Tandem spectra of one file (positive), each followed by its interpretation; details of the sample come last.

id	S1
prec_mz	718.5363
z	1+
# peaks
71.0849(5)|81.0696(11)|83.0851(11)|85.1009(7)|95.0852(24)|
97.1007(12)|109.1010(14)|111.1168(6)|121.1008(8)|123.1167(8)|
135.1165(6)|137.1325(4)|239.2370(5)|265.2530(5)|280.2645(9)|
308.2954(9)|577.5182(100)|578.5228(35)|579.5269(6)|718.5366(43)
Fragments are those of a phosphatidylethanolamine. Mass fits PE 34:1, C39H76NO8P, as [M+H]+. Sum composition; the individual chains are not resolved. Observed at 19.0 min.
Fragment ions: m/z 718.5366 C39H77NO8P+ (precursor); m/z 577.5182 C37H69O4+; m/z 308.2954 C20H38NO+; m/z 280.2645 C18H34NO+; m/z 265.2530 C18H33O+; m/z 239.2370 C16H31O+; m/z 137.1325 C10H17+; m/z 135.1165 C10H15+; m/z 123.1167 C9H15+; m/z 121.1008 C9H13+; m/z 111.1168 C8H15+; m/z 109.1010 C8H13+; m/z 97.1007 C7H13+; m/z 95.0852 C7H11+; m/z 85.1009 C6H13+; m/z 83.0851 C6H11+; m/z 81.0696 C6H9+; m/z 71.0849 C5H11+

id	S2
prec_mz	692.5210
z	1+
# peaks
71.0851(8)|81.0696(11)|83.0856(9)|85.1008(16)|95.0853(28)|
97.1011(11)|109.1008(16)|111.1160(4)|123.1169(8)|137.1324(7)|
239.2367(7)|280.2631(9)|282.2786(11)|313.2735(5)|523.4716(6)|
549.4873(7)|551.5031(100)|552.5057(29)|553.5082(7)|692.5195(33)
phosphatidylethanolamine; PE 32:0; C37H74NO8P; [M+H]+. Observed at 19.0 min.
Fragment ions: m/z 692.5195 C37H75NO8P+ (precursor); m/z 551.5031 C35H67O4+; m/z 549.4873 C35H65O4+; m/z 523.4716 C33H63O4+; m/z 313.2735 C19H37O3+; m/z 282.2786 C18H36NO+; m/z 280.2631 C18H34NO+; m/z 239.2367 C16H31O+; m/z 137.1324 C10H17+; m/z 123.1169 C9H15+; m/z 111.1160 C8H15+; m/z 109.1008 C8H13+; m/z 97.1011 C7H13+; m/z 95.0853 C7H11+; m/z 85.1008 C6H13+; m/z 83.0856 C6H11+; m/z 81.0696 C6H9+; m/z 71.0851 C5H11+

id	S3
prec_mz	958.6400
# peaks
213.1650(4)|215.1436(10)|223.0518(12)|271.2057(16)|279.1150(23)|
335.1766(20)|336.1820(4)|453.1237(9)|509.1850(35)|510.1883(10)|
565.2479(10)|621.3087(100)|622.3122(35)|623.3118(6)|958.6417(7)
Unassigned. Observed at 19.0 min.

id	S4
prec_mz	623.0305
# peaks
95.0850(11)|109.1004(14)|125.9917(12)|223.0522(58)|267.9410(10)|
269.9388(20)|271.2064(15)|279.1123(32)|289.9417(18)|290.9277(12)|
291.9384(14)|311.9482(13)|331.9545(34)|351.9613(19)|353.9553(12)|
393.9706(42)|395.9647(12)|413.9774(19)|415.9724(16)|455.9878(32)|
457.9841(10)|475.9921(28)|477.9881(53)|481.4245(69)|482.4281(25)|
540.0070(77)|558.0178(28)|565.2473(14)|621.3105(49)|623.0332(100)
Unassigned. Observed at 19.1 min.

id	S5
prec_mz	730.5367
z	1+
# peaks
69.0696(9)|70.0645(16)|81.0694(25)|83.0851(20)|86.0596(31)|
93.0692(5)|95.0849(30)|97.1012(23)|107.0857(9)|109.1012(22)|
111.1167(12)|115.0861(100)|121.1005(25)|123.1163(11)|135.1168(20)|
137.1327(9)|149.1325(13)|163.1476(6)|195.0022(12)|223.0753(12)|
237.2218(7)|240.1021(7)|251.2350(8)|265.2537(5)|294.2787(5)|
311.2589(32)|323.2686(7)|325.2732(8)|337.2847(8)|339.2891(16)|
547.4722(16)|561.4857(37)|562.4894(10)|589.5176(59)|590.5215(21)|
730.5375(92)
PE 35:2, C40H76NO8P, [M+H]+; phosphatidylethanolamine by its class-specific fragments. Observed at 19.1 min.
Fragment ions: m/z 730.5375 C40H77NO8P+ (precursor); m/z 589.5176 C38H69O4+; m/z 561.4857 C36H65O4+; m/z 547.4722 C35H63O4+; m/z 339.2891 C21H39O3+; m/z 337.2847 C18H42O3P+; m/z 325.2732 C20H37O3+; m/z 323.2686 C17H40O3P+; m/z 311.2589 C19H35O3+; m/z 294.2787 C19H36NO+; m/z 265.2537 C18H33O+; m/z 251.2350 C17H31O+; m/z 240.1021 C15H14NO2+; m/z 237.2218 C16H29O+; m/z 223.0753 C15H11O2+; m/z 163.1476 C12H19+; m/z 149.1325 C11H17+; m/z 137.1327 C10H17+; m/z 135.1168 C10H15+; m/z 123.1163 C9H15+; m/z 121.1005 C9H13+; m/z 111.1167 C8H15+; m/z 109.1012 C8H13+; m/z 107.0857 C8H11+; m/z 97.1012 C7H13+; m/z 95.0849 C7H11+; m/z 93.0692 C7H9+; m/z 86.0596 C4H8NO+; m/z 83.0851 C6H11+; m/z 81.0694 C6H9+; m/z 70.0645 C4H8N+; m/z 69.0696 C5H9+

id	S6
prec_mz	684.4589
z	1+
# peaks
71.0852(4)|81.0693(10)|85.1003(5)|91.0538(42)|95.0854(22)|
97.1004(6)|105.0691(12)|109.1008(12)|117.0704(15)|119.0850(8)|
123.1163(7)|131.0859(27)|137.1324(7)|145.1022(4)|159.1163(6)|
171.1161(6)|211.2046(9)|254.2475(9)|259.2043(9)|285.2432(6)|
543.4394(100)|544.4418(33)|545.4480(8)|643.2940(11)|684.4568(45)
[M+H]+ of PE 32:4, C37H66NO8P (rule-based lipid annotation). Observed at 19.1 min.
Fragment ions: m/z 684.4568 C37H67NO8P+ (precursor); m/z 543.4394 C35H59O4+; m/z 285.2432 C17H33O3+; m/z 259.2043 C18H27O+; m/z 254.2475 C16H32NO+; m/z 211.2046 C14H27O+; m/z 171.1161 C13H15+; m/z 159.1163 C12H15+; m/z 145.1022 C11H13+; m/z 137.1324 C10H17+; m/z 131.0859 C10H11+; m/z 123.1163 C9H15+; m/z 119.0850 C9H11+; m/z 117.0704 C9H9+; m/z 109.1008 C8H13+; m/z 105.0691 C8H9+; m/z 97.1004 C7H13+; m/z 95.0854 C7H11+; m/z 91.0538 C7H7+; m/z 85.1003 C6H13+; m/z 81.0693 C6H9+; m/z 71.0852 C5H11+

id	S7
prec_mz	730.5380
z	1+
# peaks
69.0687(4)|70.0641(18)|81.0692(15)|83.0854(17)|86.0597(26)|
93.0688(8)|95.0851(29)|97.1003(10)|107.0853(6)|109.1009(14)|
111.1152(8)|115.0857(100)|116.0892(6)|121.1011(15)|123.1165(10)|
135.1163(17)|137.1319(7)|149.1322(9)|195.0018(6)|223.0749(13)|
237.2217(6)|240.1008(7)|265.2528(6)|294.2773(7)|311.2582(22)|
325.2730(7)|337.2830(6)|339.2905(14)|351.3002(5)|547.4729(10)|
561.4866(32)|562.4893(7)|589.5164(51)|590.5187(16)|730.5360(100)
phosphatidylethanolamine; PE 35:2; C40H76NO8P; [M+H]+. Observed at 19.1 min.
Fragment ions: m/z 730.5360 C40H77NO8P+ (precursor); m/z 589.5164 C38H69O4+; m/z 561.4866 C36H65O4+; m/z 547.4729 C35H63O4+; m/z 351.3002 C19H44O3P+; m/z 339.2905 C21H39O3+; m/z 325.2730 C20H37O3+; m/z 311.2582 C19H35O3+; m/z 294.2773 C19H36NO+; m/z 265.2528 C18H33O+; m/z 237.2217 C16H29O+; m/z 223.0749 C15H11O2+; m/z 149.1322 C11H17+; m/z 137.1319 C10H17+; m/z 135.1163 C10H15+; m/z 123.1165 C9H15+; m/z 121.1011 C9H13+; m/z 109.1009 C8H13+; m/z 107.0853 C8H11+; m/z 97.1003 C7H13+; m/z 95.0851 C7H11+; m/z 93.0688 C7H9+; m/z 86.0597 C4H8NO+; m/z 83.0854 C6H11+; m/z 81.0692 C6H9+; m/z 70.0641 C4H8N+; m/z 69.0687 C5H9+

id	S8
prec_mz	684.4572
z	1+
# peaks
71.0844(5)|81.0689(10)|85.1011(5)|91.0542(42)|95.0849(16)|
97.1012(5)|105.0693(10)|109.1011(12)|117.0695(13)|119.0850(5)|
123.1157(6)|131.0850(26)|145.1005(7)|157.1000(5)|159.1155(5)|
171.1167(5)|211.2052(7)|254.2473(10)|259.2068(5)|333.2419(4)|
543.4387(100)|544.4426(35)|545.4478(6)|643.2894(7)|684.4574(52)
[M+H]+ of PE 32:4, C37H66NO8P (rule-based lipid annotation). Observed at 19.1 min.
Fragment ions: m/z 684.4574 C37H67NO8P+ (precursor); m/z 543.4387 C35H59O4+; m/z 333.2419 C21H33O3+; m/z 259.2068 C18H27O+; m/z 254.2473 C16H32NO+; m/z 211.2052 C14H27O+; m/z 171.1167 C13H15+; m/z 159.1155 C12H15+; m/z 157.1000 C12H13+; m/z 145.1005 C11H13+; m/z 131.0850 C10H11+; m/z 123.1157 C9H15+; m/z 119.0850 C9H11+; m/z 117.0695 C9H9+; m/z 109.1011 C8H13+; m/z 105.0693 C8H9+; m/z 97.1012 C7H13+; m/z 95.0849 C7H11+; m/z 91.0542 C7H7+; m/z 85.1011 C6H13+; m/z 81.0689 C6H9+; m/z 71.0844 C5H11+

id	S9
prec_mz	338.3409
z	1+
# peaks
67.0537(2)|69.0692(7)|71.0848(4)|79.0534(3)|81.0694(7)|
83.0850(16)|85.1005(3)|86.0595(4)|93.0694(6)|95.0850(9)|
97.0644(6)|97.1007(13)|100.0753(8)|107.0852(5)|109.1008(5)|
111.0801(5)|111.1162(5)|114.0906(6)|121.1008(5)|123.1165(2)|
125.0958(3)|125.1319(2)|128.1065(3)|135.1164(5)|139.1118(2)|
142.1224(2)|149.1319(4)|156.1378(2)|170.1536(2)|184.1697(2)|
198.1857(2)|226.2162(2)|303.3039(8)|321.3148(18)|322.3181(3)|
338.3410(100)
Ion formula C22H44NO+; adduct and structure open. Likely class: Fatty Acyls. Observed at 19.1 min.
Fragment ions: m/z 338.3410 C22H44NO+ (precursor); m/z 321.3148 C22H41O+ (loss of NH3); m/z 303.3039 C22H39+ (loss of H2O + NH3); m/z 226.2162 C14H28NO+; m/z 198.1857 C12H24NO+; m/z 184.1697 C11H22NO+; m/z 170.1536 C10H20NO+; m/z 156.1378 C9H18NO+; m/z 149.1319 C11H17+; m/z 142.1224 C8H16NO+; m/z 139.1118 C9H15O+; m/z 135.1164 C10H15+; m/z 128.1065 C7H14NO+; m/z 125.1319 C9H17+; m/z 125.0958 C8H13O+; m/z 123.1165 C9H15+; m/z 121.1008 C9H13+; m/z 114.0906 C6H12NO+; m/z 111.1162 C8H15+; m/z 111.0801 C7H11O+; m/z 109.1008 C8H13+; m/z 107.0852 C8H11+; m/z 100.0753 C5H10NO+; m/z 97.1007 C7H13+; m/z 97.0644 C6H9O+; m/z 95.0850 C7H11+; m/z 93.0694 C7H9+; m/z 86.0595 C4H8NO+; m/z 85.1005 C6H13+; m/z 83.0850 C6H11+; m/z 81.0694 C6H9+; m/z 79.0534 C6H7+; m/z 71.0848 C5H11+; m/z 69.0692 C5H9+; m/z 67.0537 C5H7+

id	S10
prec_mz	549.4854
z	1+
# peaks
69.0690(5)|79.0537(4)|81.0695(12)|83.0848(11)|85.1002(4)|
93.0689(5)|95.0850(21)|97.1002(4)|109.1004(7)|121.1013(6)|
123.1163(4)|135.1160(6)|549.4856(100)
C35H65O4+; most likely C35H66O5 as [M+H-H2O]+. No structure assigned. Likely class: Glycerolipids. Observed at 19.2 min.
Fragment ions: m/z 549.4856 C35H65O4+ (precursor); m/z 135.1160 C10H15+; m/z 123.1163 C9H15+; m/z 121.1013 C9H13+; m/z 109.1004 C8H13+; m/z 97.1002 C7H13+; m/z 95.0850 C7H11+; m/z 93.0689 C7H9+; m/z 85.1002 C6H13+; m/z 83.0848 C6H11+; m/z 81.0695 C6H9+; m/z 79.0537 C6H7+; m/z 69.0690 C5H9+

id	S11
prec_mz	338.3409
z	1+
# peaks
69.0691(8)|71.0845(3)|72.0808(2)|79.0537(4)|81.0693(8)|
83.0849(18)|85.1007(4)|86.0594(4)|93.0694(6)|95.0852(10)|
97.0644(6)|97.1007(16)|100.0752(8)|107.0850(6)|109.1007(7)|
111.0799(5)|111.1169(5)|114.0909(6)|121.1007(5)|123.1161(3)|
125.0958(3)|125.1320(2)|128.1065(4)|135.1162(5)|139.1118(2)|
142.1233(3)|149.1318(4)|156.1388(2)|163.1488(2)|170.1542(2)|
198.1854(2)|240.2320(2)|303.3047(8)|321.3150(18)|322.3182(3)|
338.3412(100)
Ion formula C22H44NO+; adduct and structure open. Likely class: Fatty Acyls. Observed at 19.2 min.
Fragment ions: m/z 338.3412 C22H44NO+ (precursor); m/z 321.3150 C22H41O+ (loss of NH3); m/z 303.3047 C22H39+ (loss of H2O + NH3); m/z 240.2320 C15H30NO+ (loss of C7H14); m/z 198.1854 C12H24NO+; m/z 170.1542 C10H20NO+; m/z 163.1488 C12H19+; m/z 156.1388 C9H18NO+; m/z 149.1318 C11H17+; m/z 142.1233 C8H16NO+; m/z 139.1118 C9H15O+; m/z 135.1162 C10H15+; m/z 128.1065 C7H14NO+; m/z 125.1320 C9H17+; m/z 125.0958 C8H13O+; m/z 123.1161 C9H15+; m/z 121.1007 C9H13+; m/z 114.0909 C6H12NO+; m/z 111.1169 C8H15+; m/z 111.0799 C7H11O+; m/z 109.1007 C8H13+; m/z 107.0850 C8H11+; m/z 100.0752 C5H10NO+; m/z 97.1007 C7H13+; m/z 97.0644 C6H9O+; m/z 95.0852 C7H11+; m/z 93.0694 C7H9+; m/z 86.0594 C4H8NO+; m/z 85.1007 C6H13+; m/z 83.0849 C6H11+; m/z 81.0693 C6H9+; m/z 79.0537 C6H7+; m/z 72.0808 C4H10N+; m/z 71.0845 C5H11+; m/z 69.0691 C5H9+

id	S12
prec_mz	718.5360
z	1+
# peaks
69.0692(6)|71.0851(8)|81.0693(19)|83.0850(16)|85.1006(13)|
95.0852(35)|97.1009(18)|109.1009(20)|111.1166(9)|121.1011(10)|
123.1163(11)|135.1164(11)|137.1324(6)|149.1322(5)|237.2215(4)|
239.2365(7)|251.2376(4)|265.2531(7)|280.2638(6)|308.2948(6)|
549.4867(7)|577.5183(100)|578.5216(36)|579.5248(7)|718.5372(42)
PE 34:1, C39H76NO8P, [M+H]+; phosphatidylethanolamine by its class-specific fragments. Observed at 19.2 min.
Fragment ions: m/z 718.5372 C39H77NO8P+ (precursor); m/z 577.5183 C37H69O4+; m/z 549.4867 C35H65O4+; m/z 308.2948 C20H38NO+; m/z 280.2638 C18H34NO+; m/z 265.2531 C18H33O+; m/z 251.2376 C17H31O+; m/z 239.2365 C16H31O+; m/z 237.2215 C16H29O+; m/z 149.1322 C11H17+; m/z 137.1324 C10H17+; m/z 135.1164 C10H15+; m/z 123.1163 C9H15+; m/z 121.1011 C9H13+; m/z 111.1166 C8H15+; m/z 109.1009 C8H13+; m/z 97.1009 C7H13+; m/z 95.0852 C7H11+; m/z 85.1006 C6H13+; m/z 83.0850 C6H11+; m/z 81.0693 C6H9+; m/z 71.0851 C5H11+; m/z 69.0692 C5H9+

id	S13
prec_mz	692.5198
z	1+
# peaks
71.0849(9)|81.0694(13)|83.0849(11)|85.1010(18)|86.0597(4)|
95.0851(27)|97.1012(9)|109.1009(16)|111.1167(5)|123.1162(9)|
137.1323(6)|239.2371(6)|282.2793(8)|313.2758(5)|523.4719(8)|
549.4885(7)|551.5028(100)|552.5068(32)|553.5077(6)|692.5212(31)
PE 32:0, C37H74NO8P, [M+H]+; phosphatidylethanolamine by its class-specific fragments. Observed at 19.2 min.
Fragment ions: m/z 692.5212 C37H75NO8P+ (precursor); m/z 551.5028 C35H67O4+; m/z 549.4885 C35H65O4+; m/z 523.4719 C33H63O4+; m/z 282.2793 C18H36NO+; m/z 239.2371 C16H31O+; m/z 137.1323 C10H17+; m/z 123.1162 C9H15+; m/z 111.1167 C8H15+; m/z 109.1009 C8H13+; m/z 97.1012 C7H13+; m/z 95.0851 C7H11+; m/z 86.0597 C4H8NO+; m/z 85.1010 C6H13+; m/z 83.0849 C6H11+; m/z 81.0694 C6H9+; m/z 71.0849 C5H11+

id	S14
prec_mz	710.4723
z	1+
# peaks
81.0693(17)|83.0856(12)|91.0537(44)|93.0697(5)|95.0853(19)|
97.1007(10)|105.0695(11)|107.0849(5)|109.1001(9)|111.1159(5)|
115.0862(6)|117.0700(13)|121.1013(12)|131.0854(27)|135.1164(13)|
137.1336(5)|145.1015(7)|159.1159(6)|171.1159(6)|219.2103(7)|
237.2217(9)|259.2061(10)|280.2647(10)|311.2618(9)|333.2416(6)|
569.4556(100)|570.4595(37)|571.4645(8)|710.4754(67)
Level 3: PE 34:5 | C39H68NO8P | [M+H]+. Observed at 19.2 min.
Fragment ions: m/z 710.4754 C39H69NO8P+ (precursor); m/z 569.4556 C37H61O4+; m/z 333.2416 C21H33O3+; m/z 280.2647 C18H34NO+; m/z 259.2061 C18H27O+; m/z 237.2217 C16H29O+; m/z 219.2103 C16H27+; m/z 171.1159 C13H15+; m/z 159.1159 C12H15+; m/z 145.1015 C11H13+; m/z 137.1336 C10H17+; m/z 135.1164 C10H15+; m/z 131.0854 C10H11+; m/z 121.1013 C9H13+; m/z 117.0700 C9H9+; m/z 111.1159 C8H15+; m/z 109.1001 C8H13+; m/z 107.0849 C8H11+; m/z 105.0695 C8H9+; m/z 97.1007 C7H13+; m/z 95.0853 C7H11+; m/z 93.0697 C7H9+; m/z 91.0537 C7H7+; m/z 83.0856 C6H11+; m/z 81.0693 C6H9+

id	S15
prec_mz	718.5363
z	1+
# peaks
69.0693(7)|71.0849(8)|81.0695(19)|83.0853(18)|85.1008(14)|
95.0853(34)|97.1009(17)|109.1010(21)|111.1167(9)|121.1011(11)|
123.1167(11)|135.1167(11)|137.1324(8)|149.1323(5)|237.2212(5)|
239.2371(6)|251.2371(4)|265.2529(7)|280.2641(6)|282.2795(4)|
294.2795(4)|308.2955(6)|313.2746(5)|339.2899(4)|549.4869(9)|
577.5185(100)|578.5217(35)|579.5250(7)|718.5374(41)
Level 3: PE 34:1 | C39H76NO8P | [M+H]+. Observed at 19.2 min.
Fragment ions: m/z 718.5374 C39H77NO8P+ (precursor); m/z 577.5185 C37H69O4+; m/z 549.4869 C35H65O4+; m/z 339.2899 C21H39O3+; m/z 313.2746 C19H37O3+; m/z 308.2955 C20H38NO+; m/z 294.2795 C19H36NO+; m/z 282.2795 C18H36NO+; m/z 280.2641 C18H34NO+; m/z 265.2529 C18H33O+; m/z 251.2371 C17H31O+; m/z 239.2371 C16H31O+; m/z 237.2212 C16H29O+; m/z 149.1323 C11H17+; m/z 137.1324 C10H17+; m/z 135.1167 C10H15+; m/z 123.1167 C9H15+; m/z 121.1011 C9H13+; m/z 111.1167 C8H15+; m/z 109.1010 C8H13+; m/z 97.1009 C7H13+; m/z 95.0853 C7H11+; m/z 85.1008 C6H13+; m/z 83.0853 C6H11+; m/z 81.0695 C6H9+; m/z 71.0849 C5H11+; m/z 69.0693 C5H9+

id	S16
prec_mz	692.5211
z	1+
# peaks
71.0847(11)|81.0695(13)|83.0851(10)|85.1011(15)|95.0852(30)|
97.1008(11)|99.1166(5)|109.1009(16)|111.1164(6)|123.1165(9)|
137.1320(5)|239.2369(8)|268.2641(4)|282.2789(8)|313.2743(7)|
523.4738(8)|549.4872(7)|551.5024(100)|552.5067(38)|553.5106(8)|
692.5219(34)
[M+H]+ of PE 32:0, C37H74NO8P (rule-based lipid annotation). Observed at 19.2 min.
Fragment ions: m/z 692.5219 C37H75NO8P+ (precursor); m/z 551.5024 C35H67O4+; m/z 549.4872 C35H65O4+; m/z 523.4738 C33H63O4+; m/z 313.2743 C19H37O3+; m/z 282.2789 C18H36NO+; m/z 268.2641 C17H34NO+; m/z 239.2369 C16H31O+; m/z 137.1320 C10H17+; m/z 123.1165 C9H15+; m/z 111.1164 C8H15+; m/z 109.1009 C8H13+; m/z 99.1166 C7H15+; m/z 97.1008 C7H13+; m/z 95.0852 C7H11+; m/z 85.1011 C6H13+; m/z 83.0851 C6H11+; m/z 81.0695 C6H9+; m/z 71.0847 C5H11+

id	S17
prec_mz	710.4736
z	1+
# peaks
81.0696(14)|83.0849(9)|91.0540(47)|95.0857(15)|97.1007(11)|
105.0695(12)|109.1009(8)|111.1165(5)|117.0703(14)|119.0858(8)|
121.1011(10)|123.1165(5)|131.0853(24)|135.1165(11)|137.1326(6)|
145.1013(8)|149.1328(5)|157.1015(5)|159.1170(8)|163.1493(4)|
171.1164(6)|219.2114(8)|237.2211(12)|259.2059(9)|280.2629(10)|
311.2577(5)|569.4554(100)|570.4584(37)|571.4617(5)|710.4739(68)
Level 3: PE 34:5 | C39H68NO8P | [M+H]+. Only the total of carbons and double bonds is known. Observed at 19.2 min.
Fragment ions: m/z 710.4739 C39H69NO8P+ (precursor); m/z 569.4554 C37H61O4+; m/z 311.2577 C19H35O3+; m/z 280.2629 C18H34NO+; m/z 259.2059 C18H27O+; m/z 237.2211 C16H29O+; m/z 219.2114 C16H27+; m/z 171.1164 C13H15+; m/z 163.1493 C12H19+; m/z 159.1170 C12H15+; m/z 157.1015 C12H13+; m/z 149.1328 C11H17+; m/z 145.1013 C11H13+; m/z 137.1326 C10H17+; m/z 135.1165 C10H15+; m/z 131.0853 C10H11+; m/z 123.1165 C9H15+; m/z 121.1011 C9H13+; m/z 119.0858 C9H11+; m/z 117.0703 C9H9+; m/z 111.1165 C8H15+; m/z 109.1009 C8H13+; m/z 105.0695 C8H9+; m/z 97.1007 C7H13+; m/z 95.0857 C7H11+; m/z 91.0540 C7H7+; m/z 83.0849 C6H11+; m/z 81.0696 C6H9+

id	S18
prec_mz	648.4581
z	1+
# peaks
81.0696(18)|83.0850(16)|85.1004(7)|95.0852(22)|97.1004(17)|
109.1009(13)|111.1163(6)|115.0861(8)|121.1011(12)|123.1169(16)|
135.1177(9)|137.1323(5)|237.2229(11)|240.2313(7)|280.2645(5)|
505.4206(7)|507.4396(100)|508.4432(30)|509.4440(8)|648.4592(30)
Fragments are those of a phosphatidylethanolamine. Mass fits PE 29:1, C34H66NO8P, as [M+H]+. Observed at 19.3 min.
Fragment ions: m/z 648.4592 C34H67NO8P+ (precursor); m/z 507.4396 C32H59O4+; m/z 280.2645 C18H34NO+; m/z 240.2313 C15H30NO+; m/z 237.2229 C16H29O+; m/z 137.1323 C10H17+; m/z 135.1177 C10H15+; m/z 123.1169 C9H15+; m/z 121.1011 C9H13+; m/z 111.1163 C8H15+; m/z 109.1009 C8H13+; m/z 97.1004 C7H13+; m/z 95.0852 C7H11+; m/z 85.1004 C6H13+; m/z 83.0850 C6H11+; m/z 81.0696 C6H9+

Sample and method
Organism or sample type: Vibrio coralliilyticus
Acquired on: impact II
Preparation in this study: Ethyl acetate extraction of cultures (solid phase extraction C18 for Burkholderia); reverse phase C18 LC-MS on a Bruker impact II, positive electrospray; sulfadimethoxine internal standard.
Sample metadata: material: bacterial culture from coral isolate; extract: dried (lyophilized) material
Tags: microbeMAAST, Burkholderia, Virbrio
